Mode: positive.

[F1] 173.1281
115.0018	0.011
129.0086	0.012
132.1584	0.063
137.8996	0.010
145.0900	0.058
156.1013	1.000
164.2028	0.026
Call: Ion formula C8H17N2O2+; adduct and structure open. tR 12.3 min. Energy setting: 35.
Fragment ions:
- 156.1013: C8H14NO2+ loss of NH3

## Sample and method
Source given for the study: Brassica oleracea var. capitata
Instrument: LTQ-FT (Thermo Fisher Scientific)
Sample metadata: cultivar: Kanpachi; organism: Brassica oleracea var. capitata; tissue: leaf
Title: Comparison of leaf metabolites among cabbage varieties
